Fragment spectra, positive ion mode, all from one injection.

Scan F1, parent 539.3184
70.065  100 "C4H8N+", 72.081  16 "C4H10N+",
86.096  15 "C5H12N+", 116.070  41 "C5H10NO2+",
126.055  6 "C6H8NO2+", 127.086  6 "C6H11N2O+",
141.102  10 "C7H13N2O+", 169.097  8 "C8H13N2O2+",
183.149  96 "C10H19N2O+", 186.124  40 "C8H16N3O2+",
211.144  94 "C11H19N2O2+", 214.118  17 "C9H16N3O3+",
311.170  9 "C14H23N4O4+", 326.207  40 "C16H28N3O4+"
Ion C25H43N6O7+, likely [M+H]+ of C25H42N6O7; structure open. (p = 1.00). Retention 179 s.
Structure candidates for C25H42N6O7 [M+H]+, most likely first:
8% CCC(C)C(NC(=O)C1CCCN1C(=O)C(NC(=O)C(N)CC(N)=O)C(C)C)C(=O)N1CCCC1C(=O)O (in silico)
5% CC(C)CC(NC(=O)C1CCCN1C(=O)C(NC(=O)C(N)CC(N)=O)C(C)C)C(=O)N1CCCC1C(=O)O (in silico)
87% something else

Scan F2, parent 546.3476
70.065  12, 72.081  3,
75.044  2, 86.096  4,
87.044  85 "C4H7O2+", 89.060  100 "C4H9O2+",
107.070  3, 116.070  3,
131.070  6 "C6H11O3+", 133.086  54,
177.112  11 "C8H17O4+", 219.122  3,
447.347  3, 546.351  2 "C24H52NO12+ precursor"
Ion C24H52NO12+, likely [M+NH4]+ of C24H48O12; structure open. (p = 0.91). Retention 190 s.
Structure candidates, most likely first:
28% C=COCCOCCOCCOCCOCCOCCOCCOCCOCCOCCOCCO as [M+NH4]+
19% NCCOCCOCCOCCOCCOCCOCCOCCOCCOCCOCCOCCO as [M+H]+
8% CCOCCOCCOCCOCCOCCOCCOCCOCCOCCOCCOC(C)=O as [M+NH4]+
4% OCCOCCOCCOCCOCCOCCNCCOCCOCCOCCOCCOCCO as [M+H]+
41% something else

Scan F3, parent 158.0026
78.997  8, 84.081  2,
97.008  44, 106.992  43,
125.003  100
Not annotated. Retention 198 s.

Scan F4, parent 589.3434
70.065  2, 73.029  3,
87.044  100 "C4H7O2+", 89.060  34 "C4H9O2+",
113.060  4, 115.075  5 "C6H11O2+",
131.070  4, 133.086  16,
177.112  3
Composition C26H53O14+; not identified further. (p = 0.97). Retention 201 s.

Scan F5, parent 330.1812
72.081  13 "C4H10N+", 86.096  19 "C5H12N+",
87.044  10 "C4H7O2+", 131.049  12 "C9H7O+",
141.102  10 "C7H13N2O+", 143.118  12 "C7H15N2O+",
144.081  100 "C10H10N+", 145.084  5,
156.081  11 "C11H10N+", 160.133  15 "C8H18NO2+",
170.060  9 "C11H8NO+", 171.092  16 "C11H11N2+",
182.060  9 "C12H8NO+", 313.154  10 "C18H21N2O3+ (loss of NH3)"
Ion C18H24N3O3+, likely [M+H]+ of C18H23N3O3; structure open. (p = 0.95). Retention 204 s.
Structure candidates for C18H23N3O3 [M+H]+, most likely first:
10% CC(C)CC(NC(=O)C1Cc2c([nH]c3ccccc23)CN1)C(=O)O (in silico)
3% CCC(C)C(NC(=O)C1Cc2c([nH]c3ccccc23)CN1)C(=O)O (in silico)
87% something else

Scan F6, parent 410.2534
60.081  19 "C3H10N+", 69.070  15 "C5H9+",
85.029  22 "C4H5O2+", 105.070  12 "C8H9+",
161.133  11 "C12H17+", 163.075  14 "C10H11O2+",
189.127  14 "C13H17O+", 203.143  13 "C14H19O+",
231.138  29 "C15H19O2+", 243.159  31 "C13H23O4+",
249.148  54 "C15H21O3+", 351.180  13 "C19H27O6+ (loss of C3H9N)",
369.196  15, 410.254  100 "C22H36NO6+ precursor"
Lipid: CAR 15:4;O2 (C22H35NO6, [M+H]+). Retention 263 s.

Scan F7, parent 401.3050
81.070  35 "C6H9+", 93.070  28 "C7H9+",
95.085  35 "C7H11+", 107.085  33 "C8H11+",
119.085  26 "C9H11+", 135.117  24 "C10H15+",
145.086  29, 145.101  34 "C11H13+",
159.117  34 "C12H15+", 213.164  25 "C16H21+",
227.180  27 "C17H23+", 253.196  33,
383.294  27 "C26H39O2+ (loss of H2O)", 401.306  100 "C26H41O3+ precursor"
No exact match. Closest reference: 9-acetyl-17-hydroxy-10,14-dimethyl-20-oxahexacyclo[11.9.0.0<2,10>.0<4,9>.0<14, 19>.0<19,21>]docosane, CC(=O)C12CCCCC1CC1C3CC4OC45CC(O)CCC5(C)C3CCC12C ([M+H]+ 387.2894), shifted by +14.0157 (+CH2). 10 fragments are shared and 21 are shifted. Formula C26H40O3, [M+H]+. Treat the relationship as a lead only. Retention 265 s.

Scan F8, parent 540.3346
81.070  32 "C6H9+", 89.060  49,
95.085  34 "C7H11+", 122.027  100 "C3H8NO2S+",
126.022  58 "C2H8NO3S+", 145.101  47 "C11H13+",
159.117  39 "C12H15+", 213.164  30 "C16H21+",
253.195  35 "C19H25+", 347.274  88 "C26H35+",
365.284  90 "C26H37O+", 379.298  29 "C27H39O+",
504.315  66 "C29H46NO4S+ (loss of 2 H2O)", 540.338  43 "C29H50NO6S+ precursor"
Best ion formula, uncertain: C29H50NO6S+. (p = 0.85). Retention 270 s.

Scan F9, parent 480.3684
56.050  12 "C3H6N+", 74.060  100 "C3H8NO+",
81.070  15 "C6H9+", 89.060  11,
95.086  15 "C7H11+", 109.101  13 "C8H13+",
121.101  10 "C9H13+", 133.101  19,
145.101  13 "C11H13+", 148.075  18 "C9H10NO+",
159.117  12 "C12H15+", 333.144  13,
462.358  20 "C28H48NO4+ (loss of H2O)", 480.368  53 "C28H50NO5+ precursor"
Ion C28H50NO5+, likely [M+H]+ of C28H49NO5; structure open. (p = 0.78). Retention 271 s.

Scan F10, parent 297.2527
81.070  3 "C6H9+", 85.029  11 "C4H5O2+",
86.097  2 "C5H12N+", 93.070  3 "C7H9+",
95.086  3 "C7H11+", 107.085  3 "C8H11+",
119.086  3 "C9H11+", 133.065  6 "C9H9O+",
139.087  3 "C7H11N2O+", 140.094  3,
261.232  6 "C17H29N2+ (loss of 2 H2O)", 279.243  51 "C17H31N2O+ (loss of H2O)",
280.246  4, 297.253  100 "C17H33N2O2+ precursor"
Best ion formula, uncertain: C17H33N2O2+. (p = 0.55). Retention 276 s.

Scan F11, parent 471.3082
81.070  40 "C6H9+", 85.101  27 "C6H13+",
89.060  93, 93.070  29 "C7H9+",
95.086  30 "C7H11+", 123.117  27 "C9H15+",
133.086  55, 148.105  26,
202.107  29, 371.219  32 "C21H32NaO4+",
399.287  33, 429.260  43 "C24H38NaO5+ (loss of C3H6)",
430.265  25, 471.307  100 "C27H44NaO5+ precursor"
Composition C27H44NaO5+; not identified further. Another ion of the same compound would help confirm this. (p = 0.91). Retention 277 s.

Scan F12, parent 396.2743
60.081  24 "C3H10N+", 81.070  8 "C6H9+",
85.028  81 "C4H5O2+", 93.070  9 "C7H9+",
95.086  11 "C7H11+", 105.070  9 "C8H9+",
107.086  13 "C8H11+", 119.085  17 "C9H11+",
133.101  16, 135.117  9 "C10H15+",
175.112  10 "C12H15O+", 175.148  23 "C13H19+",
217.159  14 "C15H21O+", 396.275  100 "C22H38NO5+ precursor"
CAR 15:3;O, C22H37NO5, [M+H]+; acylcarnitine by its class-specific fragments. Retention 280 s.

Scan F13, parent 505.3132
81.070  8 "C6H9+", 85.028  6 "C4H5O2+",
89.060  9, 95.085  10 "C7H11+",
105.070  5 "C8H9+", 107.085  5 "C8H11+",
119.085  5 "C9H11+", 121.101  5 "C9H13+",
133.086  5, 133.101  5,
145.101  4 "C11H13+", 173.132  5 "C13H17+",
443.313  29 "C26H44NaO4+ (loss of CH2O3)", 505.313  100 "C27H46NaO7+ precursor"
Ion C27H46NaO7+, likely [M+Na]+ of C27H46O7; structure open. (p = 0.94). Retention 287 s.

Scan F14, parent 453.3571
81.070  18, 95.085  20,
107.085  17 "C8H11+", 109.101  33 "C8H13+",
127.112  38 "C8H15O+", 133.101  24,
145.101  22 "C11H13+", 159.117  18 "C12H15+",
213.164  17 "C16H21+", 241.177  19,
253.195  20, 363.304  26 "C27H39+ (loss of H10O5)",
381.315  100 "C27H41O+ (loss of H8O4)", 399.326  35 "C27H43O2+ (loss of 3 H2O)"
Tentative: 5beta-Bufol (C27H48O5, [M+H]+), CC(CCCC(C)(O)CO)C1CCC2C3C(O)CC4CC(O)CCC4(C)C3CC(O)C12C, or a close isomer. Retention 297 s.

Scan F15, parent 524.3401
81.070  10 "C6H9+", 95.086  12 "C7H11+",
107.086  8 "C8H11+", 122.027  100 "C3H8NO2S+",
145.101  9 "C11H13+", 147.117  8 "C11H15+",
161.132  8 "C12H17+", 187.148  9 "C14H19+",
201.164  10 "C15H21+", 215.180  8 "C16H23+",
349.289  29 "C26H37+", 367.300  13 "C26H39O+",
488.319  13 "C29H46NO3S+ (loss of 2 H2O)", 506.330  28 "C29H48NO4S+ (loss of H2O)"
Ion C29H50NO5S+, likely [M+H]+ of C29H49NO5S; structure open. (p = 0.81). Retention 299 s.

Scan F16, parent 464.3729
56.050  3, 67.055  5 "C5H7+",
69.070  4, 74.060  29 "C3H8NO+",
79.054  3, 81.070  7 "C6H9+",
91.054  22 "C7H7+", 93.070  5 "C7H9+",
105.070  27 "C8H9+", 119.085  27 "C9H11+",
147.117  100 "C11H15+", 148.120  9,
405.188  7, 464.373  8 "C28H50NO4+ precursor"
Best ion formula, uncertain: C28H50NO4+. (p = 0.78). Retention 304 s.

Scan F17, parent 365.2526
57.070  4, 81.070  6 "C6H9+",
85.028  5 "C4H5O2+", 93.070  3,
95.085  7 "C7H11+", 107.085  4,
109.101  4 "C8H13+", 121.101  3,
147.117  3, 171.138  100 "C10H19O2+",
172.142  5, 245.151  4,
255.210  3, 305.171  12
Ion C18H37O7+, likely [M+H]+ of C18H36O7; structure open. (p = 0.97). Retention 307 s.
Structure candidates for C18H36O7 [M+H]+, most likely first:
18% CCCCCCCC(=O)OCCOCCOCCOCCOCCO
16% CCCCC(CC)C(=O)OCCOCCOCCOCCOCCO
66% something else

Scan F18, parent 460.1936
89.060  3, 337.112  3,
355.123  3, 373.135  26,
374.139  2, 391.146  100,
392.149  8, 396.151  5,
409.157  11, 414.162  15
Unknown. Retention 311 s.

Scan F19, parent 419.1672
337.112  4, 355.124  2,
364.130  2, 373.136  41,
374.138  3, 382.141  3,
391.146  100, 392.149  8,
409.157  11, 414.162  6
Unknown. Retention 312 s.

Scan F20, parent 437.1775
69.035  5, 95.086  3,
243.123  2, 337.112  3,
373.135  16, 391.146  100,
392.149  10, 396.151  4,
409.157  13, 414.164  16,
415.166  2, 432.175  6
Not annotated. Retention 312 s.

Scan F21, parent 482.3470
81.070  9 "C6H9+", 95.085  12 "C7H11+",
105.070  8 "C8H9+", 107.085  9 "C8H11+",
119.085  8 "C9H11+", 145.101  9 "C11H13+",
159.117  15 "C12H15+", 161.132  9 "C12H17+",
213.164  12 "C16H21+", 253.195  20 "C19H25+",
281.225  8, 411.289  100 "C27H39O3+ (loss of H9NO3)",
412.293  11, 429.300  44 "C27H41O4+ (loss of 2 H2O + NH3)"
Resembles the [M+NH4]+ spectrum of trihydroxycholestanoic acid (CC(CCCC(C)C1CCC2C3C(O)CC4CC(O)CCC4(C)C3CC(O)C12C)C(=O)O, m/z 468.3684); the precursor differs by +O -H2. 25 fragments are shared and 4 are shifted. Formula C27H44O6, [M+NH4]+. Suggests CH2 oxidized to a carbonyl. The link is tentative. Retention 313 s.

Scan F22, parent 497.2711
69.070  7 "C5H9+", 81.070  12 "C6H9+",
89.060  16 "C4H9O2+", 95.085  12 "C7H11+",
126.022  35, 137.059  9 "C8H9O2+",
171.138  19 "C10H19O2+", 177.091  8 "C11H13O2+",
199.021  21 "C6H8NaO6+", 217.032  74 "C6H10NaO7+",
321.240  100 "C18H34NaO3+", 322.243  8,
377.194  7, 437.215  8 "C21H34NaO8+ (loss of C3H8O)"
Ion C24H42NaO9+, likely [M+Na]+ of C24H42O9; structure open. (p = 0.98). Retention 317 s.

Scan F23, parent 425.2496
67.055  9 "C5H7+", 81.070  19 "C6H9+",
93.070  8 "C7H9+", 95.085  26 "C7H11+",
107.086  9 "C8H11+", 109.101  13 "C8H13+",
121.101  9 "C9H13+", 135.117  9 "C10H15+",
149.132  9 "C11H17+", 305.208  23 "C17H30NaO3+",
357.147  13, 357.280  10,
365.230  48 "C19H34NaO5+ (loss of C2H4O2)", 425.250  100 "C21H38NaO7+ precursor"
Ion C21H38NaO7+, likely [M+Na]+ of C21H38O7; structure open. (p = 0.92). Retention 336 s.

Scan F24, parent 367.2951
60.081  4 "C3H10N+", 67.055  1 "C5H7+",
81.070  2 "C6H9+", 85.028  28 "C4H5O2+",
95.085  2 "C7H11+", 107.085  1,
109.101  2 "C8H13+", 167.082  1,
171.138  18 "C10H19O2+", 172.141  4,
189.163  1 "C14H21+", 307.187  1,
349.284  1 "C21H37N2O2+ (loss of H2O)", 367.296  100 "C21H39N2O3+ precursor"
Best ion formula, uncertain: C21H39N2O3+. (p = 0.83). Retention 343 s.

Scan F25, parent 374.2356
67.054  39 "C5H7+", 69.070  50 "C5H9+",
81.070  91 "C6H9+", 83.086  42 "C6H11+",
95.085  95 "C7H11+", 107.085  36 "C8H11+",
109.101  54 "C8H13+", 120.011  43 "C3H6NO2S+",
121.101  37 "C9H13+", 122.027  100 "C3H8NO2S+",
193.195  61 "C14H25+", 217.195  41 "C16H25+",
254.247  67 "C16H32NO+", 374.236  44 "C19H36NO4S+ precursor"
Ion C19H36NO4S+, likely [M+H]+ of C19H35NO4S; structure open. (p = 0.80). Retention 346 s.
Structure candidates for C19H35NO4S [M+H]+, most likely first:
10% CCCCCCC=CCCCCCC(CC(=O)O)SCC(N)C(=O)O (in silico)
90% something else

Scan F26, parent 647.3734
57.070  7 "C4H9+", 71.086  11 "C5H11+",
81.070  7 "C6H9+", 85.028  16 "C4H5O2+",
87.044  32 "C4H7O2+", 89.060  39,
95.086  7 "C7H11+", 121.065  7 "C8H9O+",
130.086  7, 133.086  19,
227.200  14 "C14H27O2+", 321.275  8 "C19H38NaO2+",
471.344  100 "C28H48NaO4+", 472.347  15
Ion C34H56NaO10+, likely [M+Na]+ of C34H56O10; structure open. (p = 0.91). Retention 352 s.

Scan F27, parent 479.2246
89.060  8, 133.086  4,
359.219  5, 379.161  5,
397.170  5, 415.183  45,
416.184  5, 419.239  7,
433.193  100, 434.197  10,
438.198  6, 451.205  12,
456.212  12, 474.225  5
Unknown. Retention 362 s.

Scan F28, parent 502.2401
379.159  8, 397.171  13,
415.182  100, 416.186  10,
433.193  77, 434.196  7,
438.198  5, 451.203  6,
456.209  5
Unknown. Retention 364 s.

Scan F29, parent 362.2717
55.055  17 "C4H7+", 57.070  40 "C4H9+",
69.070  58 "C5H9+", 71.086  32 "C5H11+",
81.070  18 "C6H9+", 83.086  71 "C6H11+",
85.101  19 "C6H13+", 89.060  12,
95.085  22 "C7H11+", 97.101  100 "C7H13+",
105.000  13 "C3H5O2S+", 109.101  21 "C8H13+",
111.117  56 "C8H15+", 125.132  20 "C9H17+"
Ion C19H40NO3S+, likely [M+H]+ of C19H39NO3S; structure open. (p = 0.97). Retention 367 s.

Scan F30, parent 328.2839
57.070  5 "C4H9+", 69.070  7 "C5H9+",
70.065  6 "C4H8N+", 83.086  7 "C6H11+",
97.101  6 "C7H13+", 98.060  8 "C5H8NO+",
99.044  5 "C5H7O2+", 100.076  6 "C5H10NO+",
116.071  47 "C5H10NO2+", 117.055  8 "C5H9O3+",
212.237  35 "C14H30N+", 268.263  37 "C17H34NO+ (loss of C2H4O2)",
310.273  9 "C19H36NO2+ (loss of H2O)", 328.284  100 "C19H38NO3+ precursor"
Composition C19H38NO3+; not identified further. (p = 0.95). Retention 398 s.

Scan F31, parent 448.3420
60.081  26 "C3H10N+", 67.055  15 "C5H7+",
69.070  9 "C5H9+", 79.054  8 "C6H7+",
81.070  20 "C6H9+", 85.028  100 "C4H5O2+",
93.070  13 "C7H9+", 95.086  18 "C7H11+",
107.086  10 "C8H11+", 109.101  7 "C8H13+",
121.101  10 "C9H13+", 144.102  7 "C7H14NO2+",
363.337  8, 448.342  75 "C27H46NO4+ precursor"
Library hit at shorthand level: CAR 20:4 | C27H45NO4 | [M+H]+. Retention 423 s.

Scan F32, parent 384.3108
56.050  9 "C3H6N+", 67.055  3,
74.060  39 "C3H8NO+", 81.070  6 "C6H9+",
83.086  3, 93.070  3,
95.085  8 "C7H11+", 98.975  3,
102.055  35 "C4H8NO2+", 109.101  5 "C8H13+",
116.986  3, 120.065  100 "C4H10NO3+",
121.101  3, 135.117  3
Composition C22H42NO4+; not identified further. (p = 1.00). Retention 431 s.

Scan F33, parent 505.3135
57.070  4 "C4H9+", 71.086  4 "C5H11+",
81.070  9 "C6H9+", 89.060  10,
95.086  11 "C7H11+", 97.101  4 "C7H13+",
109.101  7 "C8H13+", 121.101  4 "C9H13+",
123.117  5 "C9H15+", 133.086  6,
227.200  16 "C14H27O2+", 255.232  5 "C16H31O2+",
488.351  4, 505.313  100 "C27H46NaO7+ precursor"
Composition C27H46NaO7+; not identified further. Another ion of the same compound would help confirm this. (p = 0.91). Retention 444 s.

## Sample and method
Species: Homo sapiens
Mass spectrometer: Q Exactive
Study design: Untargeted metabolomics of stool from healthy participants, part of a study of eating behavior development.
Clinical group: healthy
Material: stool
Method: C18 RP-UHPLC, Q Exactive, positive mode
Extract: ethanol-water (9:1)
Data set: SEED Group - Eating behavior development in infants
